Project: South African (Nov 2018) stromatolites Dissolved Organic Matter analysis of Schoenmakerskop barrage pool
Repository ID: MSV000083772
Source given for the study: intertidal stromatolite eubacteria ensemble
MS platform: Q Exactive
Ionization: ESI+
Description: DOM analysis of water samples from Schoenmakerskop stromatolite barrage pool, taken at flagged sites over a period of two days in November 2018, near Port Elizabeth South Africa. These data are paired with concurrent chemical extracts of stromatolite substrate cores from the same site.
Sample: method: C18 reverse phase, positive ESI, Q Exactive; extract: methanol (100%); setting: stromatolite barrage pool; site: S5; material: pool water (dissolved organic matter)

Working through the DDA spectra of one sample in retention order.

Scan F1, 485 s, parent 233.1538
83.049 25 C5H7O+ loss of C10H14O
95.049 100 C6H7O+ loss of C9H14O
95.086 7 C7H11+ loss of C8H10O2
105.070 10 C8H9+ loss of C7H12O2
107.086 7 C8H11+ loss of C7H10O2
109.065 8 C7H9O+ loss of C8H12O
119.085 11 C9H11+ loss of C6H10O2
131.085 13 C10H11+ loss of C5H10O2
133.101 9
135.080 6
145.101 18 C11H13+ loss of C4H8O2
147.117 9 C11H15+ loss of C4H6O2
149.060 14 C9H9O2+ loss of C6H12
149.096 8 C10H13O+ loss of C5H8O
157.101 6 C12H13+ loss of C3H8O2
159.080 6 C11H11O+ loss of C4H10O
159.117 13 C12H15+ loss of C3H6O2
173.096 15 C12H13O+ loss of C3H8O
173.132 13 C13H17+ loss of C2H4O2
175.112 11 C12H15O+ loss of C3H6O
177.091 8 C11H13O2+ loss of C4H8
187.112 8 C13H15O+ loss of C2H6O
187.148 17 C14H19+ loss of CH2O2
191.143 8 C13H19O+ loss of C2H2O
205.122 12 C13H17O2+ loss of C2H4
215.107 9
215.143 18 C15H19O+ loss of H2O
233.153 94 C15H21O2+ (precursor)
Call: Ion formula C15H21O2+; adduct and structure open.

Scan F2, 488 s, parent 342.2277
81.070 27 C6H9+
93.070 30 C7H9+
95.049 54 C6H7O+
95.086 41 C7H11+
97.065 99 C6H9O+
105.070 28 C8H9+
107.085 55 C8H11+
111.080 31 C7H11O+
119.086 39 C9H11+
121.101 34
133.101 39
135.080 76
142.122 51
145.101 31 C11H13+ loss of C7H19NO5
147.080 31 C10H11O+ loss of C8H21NO4
147.117 28 C11H15+ loss of C7H17NO5
149.096 33 C10H13O+ loss of C8H19NO4
161.096 34 C11H13O+ loss of C7H19NO4
172.097 33 C8H14NO3+ loss of C10H18O2
175.112 39 C12H15O+ loss of C6H17NO4
187.111 30 C13H15O+ loss of C5H17NO4
189.127 47
217.122 35
231.138 100 C15H19O2+ loss of C3H13NO3
271.168 28 C18H23O2+ loss of H9NO3
289.179 64 C18H25O3+ loss of 2 H2O + NH3
307.190 54 C18H27O4+ loss of H2O + NH3
324.161 40
Call: Ion formula C18H32NO5+; adduct and structure open.

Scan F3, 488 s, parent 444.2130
100.039 3
135.080 5
145.101 2
147.080 4
161.096 6 C11H13O+
173.096 18 C12H13O+
234.112 100 C13H16NO3+
427.185 30 C23H27N2O6+ loss of NH3
Call: Ion formula C23H30N3O6+; adduct and structure open.

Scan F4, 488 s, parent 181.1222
79.054 5 C6H7+ loss of C5H10O2
81.070 8 C6H9+ loss of C5H8O2
83.049 12 C5H7O+ loss of C6H10O
85.065 4 C5H9O+ loss of C6H8O
93.070 17 C7H9+ loss of C4H8O2
95.049 4 C6H7O+ loss of C5H10O
95.085 15 C7H11+ loss of C4H6O2
97.065 6 C6H9O+ loss of C5H8O
105.070 4 C8H9+ loss of C3H8O2
107.085 29 C8H11+ loss of C3H6O2
109.065 5 C7H9O+ loss of C4H8O
109.101 4 C8H13+ loss of C3H4O2
111.044 84 C6H7O2+ loss of C5H10
111.080 5 C7H11O+ loss of C4H6O
121.065 5 C8H9O+ loss of C3H8O
121.101 19
123.080 6
125.060 39 C7H9O2+ loss of C4H8
135.080 20
135.117 32 C10H15+ loss of CH2O2
137.132 5 C10H17+ loss of CO2
139.075 6 C8H11O2+ loss of C3H6
145.101 21 C11H13+ loss of 2 H2O
153.074 7
153.127 5 C10H17O+ loss of CO
163.112 39 C11H15O+ loss of H2O
163.148 4
181.122 100 C11H17O2+ (precursor)
Call: Ion formula C11H17O2+; adduct and structure open.

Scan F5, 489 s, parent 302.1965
79.054 4
81.070 15 C6H9+
83.086 6 C6H11+
85.065 5 C5H9O+
88.039 11 C3H6NO2+
90.055 100 C3H8NO2+
93.070 11 C7H9+
95.086 19 C7H11+
107.085 10 C8H11+ loss of C7H17NO5
109.101 7 C8H13+ loss of C7H15NO5
121.101 5
149.133 22 C11H17+ loss of C4H11NO5
159.117 5 C12H15+ loss of C3H13NO5
167.143 8 C11H19O+ loss of C4H9NO4
177.127 11 C12H17O+ loss of C3H11NO4
199.148 4
209.154 5 C13H21O2+ loss of C2H7NO3
217.158 4
220.169 6 C14H22NO+ loss of CH6O4
235.170 8
238.181 4 C14H24NO2+ loss of CH2O2 + H2O
253.180 10
256.072 23
256.191 34 C14H26NO3+ loss of CH2O2
266.176 5 C15H24NO3+ loss of 2 H2O
284.066 6
284.187 9
302.196 30 C15H28NO5+ (precursor)
Call: Likely formula C15H27NO5 ([M+H]+, ion C15H28NO5+).

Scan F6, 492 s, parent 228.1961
79.054 5 C6H7+ loss of C7H19NO2
81.070 41 C6H9+ loss of C7H17NO2
83.086 35 C6H11+ loss of C7H15NO2
85.065 7 C5H9O+ loss of C8H17NO
91.054 6 C7H7+ loss of C6H19NO2
93.070 12 C7H9+ loss of C6H17NO2
95.086 100 C7H11+ loss of C6H15NO2
97.065 9 C6H9O+ loss of C7H17NO
97.101 27 C7H13+ loss of C6H13NO2
105.070 6 C8H9+ loss of C5H17NO2
107.086 9 C8H11+ loss of C5H15NO2
109.101 64 C8H13+ loss of C5H13NO2
111.080 11 C7H11O+ loss of C6H15NO
111.117 5 C8H15+ loss of C5H11NO2
119.086 17 C9H11+ loss of C4H15NO2
121.101 6
123.080 5
123.117 8 C9H15+ loss of C4H11NO2
133.101 25
135.117 8 C10H15+ loss of C3H11NO2
137.096 9
147.117 13 C11H15+ loss of C2H11NO2
149.132 8 C11H17+ loss of C2H9NO2
151.148 11 C11H19+ loss of C2H7NO2
175.148 67 C13H19+ loss of 2 H2O + NH3
193.159 28 C13H21O+ loss of H2O + NH3
211.169 9 C13H23O2+ loss of NH3
228.196 13 C13H26NO2+ (precursor)
Call: Ion formula C13H26NO2+; adduct and structure open.

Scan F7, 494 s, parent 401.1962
95.085 3 C7H11+
107.085 4 C8H11+
109.065 3 C7H9O+
121.101 3
133.101 3
141.055 3 C7H9O3+
145.101 3 C11H13+
149.096 3 C10H13O+
161.096 3 C11H13O+
163.112 3 C11H15O+
171.117 3 C13H15+
189.091 32 C12H13O2+
203.106 5 C13H15O2+ loss of C10H14O4
204.115 10 C13H16O2+•
219.102 3 C13H15O3+ loss of C10H14O3
219.138 3 C14H19O2+ loss of C9H10O4
221.116 6 C13H17O3+ loss of C10H12O3
243.138 6 C16H19O2+ loss of C7H10O4
269.153 6 C18H21O2+ loss of C5H8O4
287.164 4 C18H23O3+ loss of C5H6O3
317.174 3 C19H25O4+ loss of C4H4O2
327.158 4 C20H23O4+ loss of C3H6O2
341.175 3 C21H25O4+ loss of C2H4O2
345.170 4 C20H25O5+ loss of C3H4O
359.186 6 C21H27O5+ loss of C2H2O
365.174 3 C23H25O4+ loss of 2 H2O
383.185 14 C23H27O5+ loss of H2O
401.195 100 C23H29O6+ (precursor)
Call: Ion formula C23H29O6+; adduct and structure open.

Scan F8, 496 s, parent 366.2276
81.070 14 C6H9+
95.086 16 C7H11+
107.086 21 C8H11+
109.065 17 C7H9O+
109.101 22 C8H13+
119.085 17 C9H11+
133.101 16
135.080 19
145.101 19 C11H13+
149.096 15 C10H13O+
159.117 14 C12H15+
171.117 18 C13H15+ loss of C7H17NO5
187.112 20 C13H15O+ loss of C7H17NO4
219.138 18 C14H19O2+ loss of C6H13NO3
229.159 16 C16H21O+ loss of C4H11NO4
231.138 31 C15H19O2+ loss of C5H13NO3
267.175 15 C19H23O+ loss of CH9NO4
271.169 20 C18H23O2+ loss of C2H9NO3
285.185 42 C19H25O2+ loss of CH7NO3
289.180 46 C18H25O3+ loss of C2H7NO2
303.159 15 C18H23O4+ loss of C2H9NO
303.195 32 C19H27O3+ loss of CH5NO2
313.179 51 C20H25O3+ loss of 2 H2O + NH3
331.153 23
331.191 100 C20H27O4+ loss of H2O + NH3
343.112 15
349.164 25
349.202 52 C20H29O5+ loss of NH3
Call: Likely formula C20H28O5 ([M+NH4]+, ion C20H32NO5+).

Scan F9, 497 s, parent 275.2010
93.070 11 C7H9+ loss of C11H18O2
95.049 14 C6H7O+ loss of C12H20O
95.086 17 C7H11+ loss of C11H16O2
105.070 13 C8H9+ loss of C10H18O2
107.086 10 C8H11+ loss of C10H16O2
109.101 15 C8H13+ loss of C10H14O2
119.086 15 C9H11+ loss of C9H16O2
121.101 10
131.086 9 C10H11+ loss of C8H16O2
133.101 18
135.080 11
143.086 17 C11H11+ loss of C7H16O2
147.117 12 C11H15+ loss of C7H12O2
157.101 10 C12H13+ loss of C6H14O2
159.117 16 C12H15+ loss of C6H12O2
161.096 88 C11H13O+ loss of C7H14O
173.133 10 C13H17+ loss of C5H10O2
183.117 12
199.148 11 C15H19+ loss of C3H8O2
201.127 21 C14H17O+ loss of C4H10O
215.143 9 C15H19O+ loss of C3H8O
217.159 20 C15H21O+ loss of C3H6O
219.138 30 C14H19O2+ loss of C4H8
229.123 11
257.117 12
257.154 12
257.190 11 C18H25O+ loss of H2O
275.201 100 C18H27O2+ (precursor)
Call: Ion formula C18H27O2+; adduct and structure open.

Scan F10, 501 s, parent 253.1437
81.070 22 C6H9+ loss of C8H12O4
83.049 21 C5H7O+ loss of C9H14O3
85.029 35 C4H5O2+ loss of C10H16O2
85.065 30 C5H9O+ loss of C9H12O3
95.086 34 C7H11+ loss of C7H10O4
105.070 24 C8H9+ loss of C6H12O4
107.086 33 C8H11+ loss of C6H10O4
109.065 42 C7H9O+ loss of C7H12O3
109.101 27 C8H13+ loss of C6H8O4
119.085 40 C9H11+ loss of C5H10O4
121.101 21
123.080 33
133.101 30
135.080 30
137.060 22 C8H9O2+ loss of C6H12O2
147.117 22 C11H15+ loss of C3H6O4
151.075 46 C9H11O2+ loss of C5H10O2
161.096 32 C11H13O+ loss of C3H8O3
175.112 22 C12H15O+ loss of C2H6O3
179.107 100 C11H15O2+ loss of C3H6O2
193.122 39 C12H17O2+ loss of C2H4O2
207.138 26 C13H19O2+ loss of CH2O2
211.052 77
211.132 24 C12H19O3+ loss of C2H2O
217.159 21
235.133 57 C14H19O3+ loss of H2O
235.170 44
253.143 50 C14H21O4+ (precursor)
Call: Ion formula C14H21O4+; adduct and structure open.

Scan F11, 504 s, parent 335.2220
81.070 73 C6H9+
93.070 56 C7H9+
95.086 83 C7H11+
105.070 54 C8H9+
107.086 89 C8H11+
109.065 53 C7H9O+
109.101 86 C8H13+
114.091 58
119.086 62 C9H11+
121.101 54
123.080 50
125.096 46 C8H13O+
131.118 76
133.101 56
135.080 49
145.101 48 C11H13+ loss of C9H18O4
157.101 43 C12H13+ loss of C8H18O4
159.117 57 C12H15+ loss of C8H16O4
161.096 45 C11H13O+ loss of C9H18O3
173.132 46 C13H17+ loss of C7H14O4
257.153 45 C17H21O2+ loss of C3H10O2
271.169 51 C18H23O2+ loss of C2H8O2
289.180 51 C18H25O3+ loss of C2H6O
299.164 45
299.201 74 C20H27O2+ loss of 2 H2O
317.174 100
317.211 100 C20H29O3+ loss of H2O
335.221 88 C20H31O4+ (precursor)
Call: Ion formula C20H31O4+; adduct and structure open.

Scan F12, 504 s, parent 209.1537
81.070 5 C6H9+ loss of C7H12O2
93.070 8 C7H9+ loss of C6H12O2
95.049 11 C6H7O+ loss of C7H14O
95.086 5 C7H11+ loss of C6H10O2
99.044 6 C5H7O2+ loss of C8H14
105.070 4 C8H9+ loss of C5H12O2
107.086 9 C8H11+ loss of C5H10O2
109.065 14 C7H9O+ loss of C6H12O
109.101 6 C8H13+ loss of C5H8O2
111.081 3 C7H11O+ loss of C6H10O
119.086 4 C9H11+ loss of C4H10O2
121.101 7
123.117 4 C9H15+ loss of C4H6O2
131.086 5 C10H11+ loss of C3H10O2
133.101 9
135.080 4
135.117 4 C10H15+ loss of C3H6O2
149.096 7 C10H13O+ loss of C3H8O
149.133 5 C11H17+ loss of C2H4O2
151.112 24 C10H15O+ loss of C3H6O
153.091 8 C9H13O2+ loss of C4H8
163.112 4 C11H15O+ loss of C2H6O
163.148 4 C12H19+ loss of CH2O2
165.127 5 C11H17O+ loss of C2H4O
173.132 9 C13H17+ loss of 2 H2O
191.107 3
191.143 11 C13H19O+ loss of H2O
209.154 100 C13H21O2+ (precursor)
Call: Ion formula C13H21O2+; adduct and structure open.

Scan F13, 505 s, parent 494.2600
83.049 100 C5H7O+
87.044 28 C4H7O2+
95.086 3
101.060 58 C5H9O2+
105.055 7 C4H9O3+
107.086 4
109.065 2
109.101 3
119.086 3
121.101 2
135.080 3
145.101 2
155.070 24 C8H11O3+
169.086 34 C9H13O3+
173.081 10 C8H13O4+
183.102 7 C10H15O3+
187.097 17 C9H15O4+
191.091 3
201.112 3
205.107 7 C9H17O5+
255.121 3
269.138 2
273.133 7 C13H21O6+
287.149 7 C14H23O6+
305.159 4
373.187 2
441.227 4
459.243 4
Call: Likely formula C22H36O11 ([M+NH4]+, ion C22H40NO11+).

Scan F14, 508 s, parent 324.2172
88.076 58 C4H10NO+
95.086 4 C7H11+
107.085 4 C8H11+
109.065 4 C7H9O+
109.101 7 C8H13+
114.055 8 C5H8NO2+
135.080 8
137.096 3 C9H13O+ loss of C9H17NO3
139.075 4 C8H11O2+ loss of C10H19NO2
149.133 8 C11H17+ loss of C7H13NO4
151.075 3 C9H11O2+ loss of C9H19NO2
151.148 3 C11H19+ loss of C7H11NO4
177.127 4 C12H17O+ loss of C6H13NO3
191.143 4 C13H19O+ loss of C5H11NO3
195.138 18 C12H19O2+ loss of C6H11NO2
205.122 9 C13H17O2+ loss of C5H13NO2
219.138 3 C14H19O2+ loss of C4H11NO2
247.133 4 C15H19O3+ loss of C3H11NO
249.079 3
250.144 14 C14H20NO3+ loss of C4H10O
265.143 5 C15H21O4+ loss of C3H9N
271.169 4 C18H23O2+ loss of 2 H2O + NH3
278.211 16 C17H28NO2+ loss of CH2O2
289.180 11 C18H25O3+ loss of H2O + NH3
306.207 22 C18H28NO3+ loss of H2O
307.155 3
307.190 4 C18H27O4+ loss of NH3
324.217 100 C18H30NO4+ (precursor)
Call: Ion formula C18H30NO4+; adduct and structure open.

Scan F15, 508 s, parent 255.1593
95.086 5 C7H11+ loss of C7H12O4
107.086 3
109.101 17 C8H13+ loss of C6H10O4
111.080 3
123.117 2
125.096 4 C8H13O+ loss of C6H10O3
135.080 4
137.096 6 C9H13O+ loss of C5H10O3
139.075 12 C8H11O2+ loss of C6H12O2
149.133 12 C11H17+ loss of C3H6O4
151.112 2
151.148 11 C11H19+ loss of C3H4O4
153.091 3
167.143 8 C11H19O+ loss of C3H4O3
175.148 2
191.143 4 C13H19O+ loss of CH2O2 + H2O
193.159 4 C13H21O+ loss of CH2O3
195.138 100 C12H19O2+ loss of C2H4O2
237.148 2
255.159 9 C14H23O4+ (precursor)
Call: Ion formula C14H23O4+; adduct and structure open.

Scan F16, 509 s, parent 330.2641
81.070 2
85.029 100 C4H5O2+
95.086 8 C7H11+
116.071 2
144.102 3
169.159 2
271.191 12 C15H27O4+ loss of C3H9N
330.264 62 C18H36NO4+ (precursor)
Call: CAR 11:0, C18H35NO4, [M+H]+; acylcarnitine by its class-specific fragments. Branching and the place of the chain on the backbone are not determined.

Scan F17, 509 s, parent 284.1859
81.070 3
95.086 4 C7H11+ loss of C8H15NO4
105.070 3
107.086 4
109.101 3
119.086 11 C9H11+ loss of C6H15NO4
121.101 2
123.080 4
133.101 4
135.117 4
145.101 3
147.117 30 C11H15+ loss of C4H11NO4
157.101 3
161.132 3
165.091 3
173.096 2
175.112 10 C12H15O+ loss of C3H11NO3
175.148 11 C13H19+ loss of C2H7NO4
179.107 6 C11H15O2+ loss of C4H11NO2
185.132 5 C14H17+ loss of CH9NO4
189.127 4 C13H17O+ loss of C2H9NO3
193.122 18 C12H17O2+ loss of C3H9NO2
203.143 22 C14H19O+ loss of CH7NO3
221.154 81 C14H21O2+ loss of CH5NO2
231.138 11 C15H19O2+ loss of 2 H2O + NH3
249.149 100 C15H21O3+ loss of H2O + NH3
267.159 10 C15H23O4+ loss of NH3
284.190 3
Call: Ion formula C15H26NO4+; adduct and structure open.

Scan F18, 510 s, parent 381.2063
95.086 7 C7H11+
99.044 18 C5H7O2+
107.086 9 C8H11+
121.101 7
123.080 13
133.101 15
145.101 7 C11H13+
149.096 6 C10H13O+
151.112 8 C10H15O+
171.080 15 C12H11O+
171.117 7 C13H15+
187.075 11 C12H11O2+ loss of C12H18O2
189.091 14 C12H13O2+ loss of C12H16O2
193.122 17 C12H17O2+ loss of C12H12O2
197.096 28 C14H13O+ loss of C10H16O3
215.106 8 C14H15O2+ loss of C10H14O2
223.112 56 C16H15O+ loss of C8H14O3
261.127 8 C19H17O+ loss of C5H12O3
265.159 7 C19H21O+ loss of C5H8O3
275.143 9 C20H19O+ loss of C4H10O3
285.163 25 C22H21+ loss of C2H8O4
293.154 7 C20H21O2+ loss of C4H8O2
303.174 26 C22H23O+ loss of C2H6O3
321.185 35 C22H25O2+ loss of C2H4O2
327.174 7 C24H23O+ loss of 3 H2O
345.185 37 C24H25O2+ loss of 2 H2O
363.195 100 C24H27O3+ loss of H2O
381.207 58 C24H29O4+ (precursor)
Call: Ion formula C24H29O4+; adduct and structure open.

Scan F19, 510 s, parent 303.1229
81.070 8 C6H9+
93.070 9 C7H9+
95.049 6 C6H7O+
95.085 7 C7H11+
105.070 8 C8H9+ loss of C9H10O5
107.086 9 C8H11+ loss of C9H8O5
109.101 9 C8H13+ loss of C9H6O5
111.080 42 C7H11O+ loss of C10H8O4
119.086 9 C9H11+ loss of C8H8O5
121.101 7
133.101 6
137.060 6 C8H9O2+ loss of C9H10O3
145.101 8 C11H13+ loss of C6H6O5
159.117 7 C12H15+ loss of C5H4O5
165.055 16 C9H9O3+ loss of C8H10O2
173.132 6 C13H17+ loss of C4H2O5
187.112 6 C13H15O+ loss of C4H4O4
191.033 6 C10H7O4+ loss of C7H12O
209.044 100 C10H9O5+ loss of C7H10
243.136 6
257.117 8 C16H17O3+ loss of CH2O2
257.154 7
275.128 35 C16H19O4+ loss of CO
285.113 7 C17H17O4+ loss of H2O
285.149 17
285.185 9
285.221 6
303.123 87 C17H19O5+ (precursor)
Call: Ion formula C17H19O5+; adduct and structure open.

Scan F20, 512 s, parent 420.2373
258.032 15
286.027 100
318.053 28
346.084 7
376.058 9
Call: Unassigned.

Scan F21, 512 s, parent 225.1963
83.086 5 C6H11+ loss of C7H14N2O
100.112 37 C6H14N+ loss of C7H11NO
109.065 1
111.044 1
123.080 1
143.118 7 C7H15N2O+ loss of C6H10
179.143 1 C12H19O+ loss of CH6N2
181.122 1
207.138 1
225.196 100 C13H25N2O+ (precursor)
Call: C13H24N2O, seen as [M+H]+; assigned to Dicyclohexylurea, O=C(NC1CCCCC1)NC1CCCCC1.
Structure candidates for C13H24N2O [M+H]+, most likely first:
- Dicyclohexylurea, O=C(NC1CCCCC1)NC1CCCCC1: 0.96
- none of these: 0.04

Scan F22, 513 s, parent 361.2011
81.070 24 C6H9+
93.070 23 C7H9+
95.086 25 C7H11+
99.044 16 C5H7O2+
105.070 18 C8H9+
107.086 26 C8H11+
109.101 24 C8H13+
119.086 22 C9H11+
121.101 20
123.080 18
127.039 33 C6H7O3+
133.101 22
135.081 18
145.101 22 C11H13+
147.117 20 C11H15+
149.096 17 C10H13O+
157.101 17 C12H13+
159.117 20 C12H15+
175.112 16 C12H15O+ loss of C9H14O4
283.169 16 C19H23O2+ loss of C2H6O3
297.185 20 C20H25O2+ loss of CH2O2 + H2O
301.180 17 C19H25O3+ loss of C2H4O2
315.196 20 C20H27O3+ loss of CH2O2
325.180 17 C21H25O3+ loss of 2 H2O
329.175 17 C20H25O4+ loss of CH4O
343.152 22
343.191 45 C21H27O4+ loss of H2O
361.201 100 C21H29O5+ (precursor)
Call: Ion formula C21H29O5+; adduct and structure open.
